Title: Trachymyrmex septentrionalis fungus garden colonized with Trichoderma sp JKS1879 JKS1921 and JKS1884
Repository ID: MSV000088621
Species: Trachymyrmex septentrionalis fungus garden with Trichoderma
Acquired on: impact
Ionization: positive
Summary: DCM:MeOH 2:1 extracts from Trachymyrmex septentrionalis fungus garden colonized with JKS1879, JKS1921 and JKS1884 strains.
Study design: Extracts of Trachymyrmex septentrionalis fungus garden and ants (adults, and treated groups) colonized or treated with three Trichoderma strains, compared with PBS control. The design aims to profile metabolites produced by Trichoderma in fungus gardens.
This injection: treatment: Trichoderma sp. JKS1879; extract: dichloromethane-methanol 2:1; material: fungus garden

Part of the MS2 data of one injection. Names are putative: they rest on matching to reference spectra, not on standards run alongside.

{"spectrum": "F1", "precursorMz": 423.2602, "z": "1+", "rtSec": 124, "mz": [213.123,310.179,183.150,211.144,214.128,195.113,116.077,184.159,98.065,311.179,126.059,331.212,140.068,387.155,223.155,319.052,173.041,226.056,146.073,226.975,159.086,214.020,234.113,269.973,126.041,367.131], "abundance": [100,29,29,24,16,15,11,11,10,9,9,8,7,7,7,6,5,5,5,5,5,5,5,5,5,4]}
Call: Likely formula C21H34N4O5 ([M+H]+, ion C21H35N4O5+). Likely class: Polypeptides. Estimated probability 0.97.
Structure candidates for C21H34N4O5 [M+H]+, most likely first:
- CC(C)CC(N)C(=O)N1CCCC1C(=O)N1CCCC1C(=O)N1CCCC1C(=O)O (in silico): 0.10
- CCC(C)C(N)C(=O)N1CCCC1C(=O)N1CCCC1C(=O)N1CCCC1C(=O)O (in silico): 0.09
- none of these: 0.81

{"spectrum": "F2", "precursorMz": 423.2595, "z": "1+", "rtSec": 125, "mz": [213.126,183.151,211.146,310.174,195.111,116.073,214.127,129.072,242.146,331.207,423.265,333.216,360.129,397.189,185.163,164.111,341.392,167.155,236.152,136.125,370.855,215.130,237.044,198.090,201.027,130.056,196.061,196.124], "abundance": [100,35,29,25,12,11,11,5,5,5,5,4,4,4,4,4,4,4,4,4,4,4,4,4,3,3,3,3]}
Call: Likely formula C21H34N4O5 ([M+H]+, ion C21H35N4O5+). Likely class: Polypeptides. Estimated probability 0.96.
Structure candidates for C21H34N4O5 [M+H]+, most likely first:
- CC(C)CC(N)C(=O)N1CCCC1C(=O)N1CCCC1C(=O)N1CCCC1C(=O)O (in silico): 0.10
- CCC(C)C(N)C(=O)N1CCCC1C(=O)N1CCCC1C(=O)N1CCCC1C(=O)O (in silico): 0.09
- none of these: 0.81

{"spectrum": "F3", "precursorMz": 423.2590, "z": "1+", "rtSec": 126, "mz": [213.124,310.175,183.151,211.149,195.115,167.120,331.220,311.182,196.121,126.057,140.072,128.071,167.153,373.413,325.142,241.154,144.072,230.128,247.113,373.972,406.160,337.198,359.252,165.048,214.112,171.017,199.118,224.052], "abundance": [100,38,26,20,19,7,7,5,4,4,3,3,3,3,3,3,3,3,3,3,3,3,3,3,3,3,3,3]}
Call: Likely formula C21H34N4O5 ([M+H]+, ion C21H35N4O5+). Estimated probability 0.95.
Structure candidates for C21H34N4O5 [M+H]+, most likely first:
- CC(C)CC(N)C(=O)N1CCCC1C(=O)N1CCCC1C(=O)N1CCCC1C(=O)O (in silico): 0.10
- CCC(C)C(N)C(=O)N1CCCC1C(=O)N1CCCC1C(=O)N1CCCC1C(=O)O (in silico): 0.09
- none of these: 0.81

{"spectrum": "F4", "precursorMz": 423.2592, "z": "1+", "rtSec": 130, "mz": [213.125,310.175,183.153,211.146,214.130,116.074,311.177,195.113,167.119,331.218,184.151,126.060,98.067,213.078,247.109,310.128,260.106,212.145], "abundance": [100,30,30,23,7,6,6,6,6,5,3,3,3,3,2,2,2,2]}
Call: Likely formula C21H34N4O5 ([M+H]+, ion C21H35N4O5+). Likely class: Polypeptides. Estimated probability 0.95.
Structure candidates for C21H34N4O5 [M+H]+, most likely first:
- CC(C)CC(N)C(=O)N1CCCC1C(=O)N1CCCC1C(=O)N1CCCC1C(=O)O (in silico): 0.12
- CCC(C)C(N)C(=O)N1CCCC1C(=O)N1CCCC1C(=O)N1CCCC1C(=O)O (in silico): 0.09
- none of these: 0.79

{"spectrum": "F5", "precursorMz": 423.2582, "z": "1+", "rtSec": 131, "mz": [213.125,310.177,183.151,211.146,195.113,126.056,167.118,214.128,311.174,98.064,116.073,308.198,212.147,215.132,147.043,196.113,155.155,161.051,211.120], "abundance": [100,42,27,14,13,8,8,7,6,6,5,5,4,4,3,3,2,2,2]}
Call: Likely formula C21H34N4O5 ([M+H]+, ion C21H35N4O5+). Estimated probability 0.96.
Structure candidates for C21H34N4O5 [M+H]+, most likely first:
- CC(C)CC(N)C(=O)N1CCCC1C(=O)N1CCCC1C(=O)N1CCCC1C(=O)O (in silico): 0.12
- CCC(C)C(N)C(=O)N1CCCC1C(=O)N1CCCC1C(=O)N1CCCC1C(=O)O (in silico): 0.09
- none of these: 0.79

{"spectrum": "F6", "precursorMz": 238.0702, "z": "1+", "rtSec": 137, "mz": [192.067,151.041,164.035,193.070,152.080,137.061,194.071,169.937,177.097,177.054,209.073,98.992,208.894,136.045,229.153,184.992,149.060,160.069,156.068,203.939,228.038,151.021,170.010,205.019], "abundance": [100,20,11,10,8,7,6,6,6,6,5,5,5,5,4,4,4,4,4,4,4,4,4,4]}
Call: Composition C11H12NO5+; not identified further. Estimated probability 0.93.

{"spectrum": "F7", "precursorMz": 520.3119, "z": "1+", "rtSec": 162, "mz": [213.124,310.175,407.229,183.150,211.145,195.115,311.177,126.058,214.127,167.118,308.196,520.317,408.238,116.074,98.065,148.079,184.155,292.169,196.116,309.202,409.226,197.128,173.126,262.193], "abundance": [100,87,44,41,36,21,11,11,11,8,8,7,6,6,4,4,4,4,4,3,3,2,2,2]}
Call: Likely formula C26H41N5O6 ([M+H]+, ion C26H42N5O6+). Likely class: Polypeptides. Estimated probability 0.98.
Structure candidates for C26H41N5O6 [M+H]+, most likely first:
- CCC(C)C(N)C(=O)N1CCCC1C(=O)N1CCCC1C(=O)N1CCCC1C(=O)N1CCCC1C(=O)O (in silico): 0.12
- CC(C)CC(N)C(=O)N1CCCC1C(=O)N1CCCC1C(=O)N1CCCC1C(=O)N1CCCC1C(=O)O (in silico): 0.08
- none of these: 0.80

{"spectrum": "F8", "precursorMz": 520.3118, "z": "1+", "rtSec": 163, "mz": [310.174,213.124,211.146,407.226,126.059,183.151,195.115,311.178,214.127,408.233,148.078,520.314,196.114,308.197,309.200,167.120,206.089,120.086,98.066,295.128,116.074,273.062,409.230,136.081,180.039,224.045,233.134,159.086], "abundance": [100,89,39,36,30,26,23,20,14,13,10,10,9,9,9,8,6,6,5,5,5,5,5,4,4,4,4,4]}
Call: Likely formula C26H41N5O6 ([M+H]+, ion C26H42N5O6+). Estimated probability 0.96.
Structure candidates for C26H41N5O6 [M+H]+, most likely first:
- CCC(C)C(N)C(=O)N1CCCC1C(=O)N1CCCC1C(=O)N1CCCC1C(=O)N1CCCC1C(=O)O (in silico): 0.12
- CC(C)CC(N)C(=O)N1CCCC1C(=O)N1CCCC1C(=O)N1CCCC1C(=O)N1CCCC1C(=O)O (in silico): 0.08
- none of these: 0.80

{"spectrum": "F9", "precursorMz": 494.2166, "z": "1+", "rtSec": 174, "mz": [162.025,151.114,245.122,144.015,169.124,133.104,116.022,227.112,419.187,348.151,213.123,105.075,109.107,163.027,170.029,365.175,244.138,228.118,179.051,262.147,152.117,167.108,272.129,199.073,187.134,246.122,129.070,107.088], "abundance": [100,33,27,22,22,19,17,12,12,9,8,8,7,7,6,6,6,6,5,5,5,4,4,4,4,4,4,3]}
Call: Likely formula C20H35N3O9S ([M+H]+, ion C20H36N3O9S+). Likely class: Carboxylic acids and derivatives. Estimated probability 0.92.
Structure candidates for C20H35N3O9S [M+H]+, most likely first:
- NC(CCC(=O)NC(CSC(CCCCCCCO)CC(=O)O)C(=O)NCC(=O)O)C(=O)O (in silico): 0.18
- none of these: 0.82

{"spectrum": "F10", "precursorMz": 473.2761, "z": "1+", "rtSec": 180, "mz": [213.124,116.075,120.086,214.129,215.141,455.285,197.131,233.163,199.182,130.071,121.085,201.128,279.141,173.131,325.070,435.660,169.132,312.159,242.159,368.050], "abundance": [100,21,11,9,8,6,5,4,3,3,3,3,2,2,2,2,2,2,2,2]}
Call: Likely formula C25H36N4O5 ([M+H]+, ion C25H37N4O5+). Likely class: Polypeptides. Estimated probability 0.93.
Structure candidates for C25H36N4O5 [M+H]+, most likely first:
- Ile-Phe-Pro-Pro, CCC(C)C(N)C(=O)NC(Cc1ccccc1)C(=O)N1CCCC1C(=O)N1CCCC1C(=O)O: 0.11
- CCC(C)C(NC(=O)C(N)Cc1ccccc1)C(=O)N1CCCC1C(=O)N1CCCC1C(=O)O (in silico): 0.11
- CC(C)CC(NC(=O)C(N)Cc1ccccc1)C(=O)N1CCCC1C(=O)N1CCCC1C(=O)O (in silico): 0.09
- none of these: 0.69

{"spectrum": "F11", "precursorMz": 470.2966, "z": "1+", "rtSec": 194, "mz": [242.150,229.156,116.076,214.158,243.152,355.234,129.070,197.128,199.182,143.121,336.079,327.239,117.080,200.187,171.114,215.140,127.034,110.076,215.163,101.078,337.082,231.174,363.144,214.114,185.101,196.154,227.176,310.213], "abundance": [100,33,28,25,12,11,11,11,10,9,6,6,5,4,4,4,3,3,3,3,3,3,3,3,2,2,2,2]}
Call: Likely formula C22H39N5O6 ([M+H]+, ion C22H40N5O6+). Estimated probability 0.96.

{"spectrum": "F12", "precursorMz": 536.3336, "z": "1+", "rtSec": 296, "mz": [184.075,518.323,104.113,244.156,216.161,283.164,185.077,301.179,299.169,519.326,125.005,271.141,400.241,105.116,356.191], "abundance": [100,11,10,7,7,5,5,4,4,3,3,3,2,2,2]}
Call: Tentative composition C26H51NO8P+. Estimated probability 0.79.

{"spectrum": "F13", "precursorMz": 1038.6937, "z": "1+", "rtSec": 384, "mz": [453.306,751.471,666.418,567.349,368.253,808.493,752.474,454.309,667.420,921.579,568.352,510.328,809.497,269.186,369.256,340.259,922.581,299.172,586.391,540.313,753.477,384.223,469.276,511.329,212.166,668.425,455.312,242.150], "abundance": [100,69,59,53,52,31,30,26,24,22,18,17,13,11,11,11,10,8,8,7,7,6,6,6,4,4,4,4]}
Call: Likely formula C50H91N11O12 ([M+H]+, ion C50H92N11O12+). Likely class: Polypeptides. Estimated probability 0.97.
Structure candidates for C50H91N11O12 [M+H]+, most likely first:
- CCCCCCCC(=O)NC(C)(C)C(=O)NCC(=O)NC(C(=O)NC(C)(C)C(=O)NCC(=O)NCC(=O)NC(C(=O)NC(C)(C)C(=O)NCC(=O)NC(C(=O)NC(CO)CC(C)C)C(C)CC)C(C)C)C(C)C: 0.48
- none of these: 0.52

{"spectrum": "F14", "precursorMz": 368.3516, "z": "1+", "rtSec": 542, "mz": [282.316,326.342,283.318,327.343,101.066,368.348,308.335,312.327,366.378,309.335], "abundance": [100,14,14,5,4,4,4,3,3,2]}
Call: Composition C23H46NO2+; not identified further. Estimated probability 0.99.

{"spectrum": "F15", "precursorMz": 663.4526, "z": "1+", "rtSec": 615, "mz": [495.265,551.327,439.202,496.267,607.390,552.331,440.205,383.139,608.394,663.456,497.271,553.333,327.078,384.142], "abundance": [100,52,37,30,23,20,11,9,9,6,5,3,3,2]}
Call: Putatively Tris(2,4-di-tert-butylphenyl)phosphate (C42H63O4P, [M+H]+): CC(C)(C)c1ccc(OP(=O)(Oc2ccc(C(C)(C)C)cc2C(C)(C)C)Oc2ccc(C(C)(C)C)cc2C(C)(C)C)c(C(C)(C)C)c1. Belongs to Organic acids and derivatives / Organic phosphoric acids and derivatives.

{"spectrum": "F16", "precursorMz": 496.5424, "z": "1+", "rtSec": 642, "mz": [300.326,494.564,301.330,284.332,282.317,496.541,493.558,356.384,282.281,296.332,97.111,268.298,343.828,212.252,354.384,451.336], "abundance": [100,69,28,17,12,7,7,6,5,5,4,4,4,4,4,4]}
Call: Composition C33H70NO+; not identified further. Estimated probability 1.00.

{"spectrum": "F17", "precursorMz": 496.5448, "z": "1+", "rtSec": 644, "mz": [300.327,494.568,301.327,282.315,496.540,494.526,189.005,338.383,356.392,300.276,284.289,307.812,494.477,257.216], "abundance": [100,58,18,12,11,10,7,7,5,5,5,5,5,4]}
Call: Composition C33H70NO+; not identified further. Estimated probability 1.00.

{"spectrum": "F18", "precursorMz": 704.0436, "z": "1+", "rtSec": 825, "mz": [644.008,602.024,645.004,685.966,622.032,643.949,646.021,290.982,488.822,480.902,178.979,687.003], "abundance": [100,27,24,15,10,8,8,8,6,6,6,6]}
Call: C19H22ClF3N3O20+ fits the precursor and fragments; [M+H]+ of C19H21ClF3N3O20. Structure not assigned.
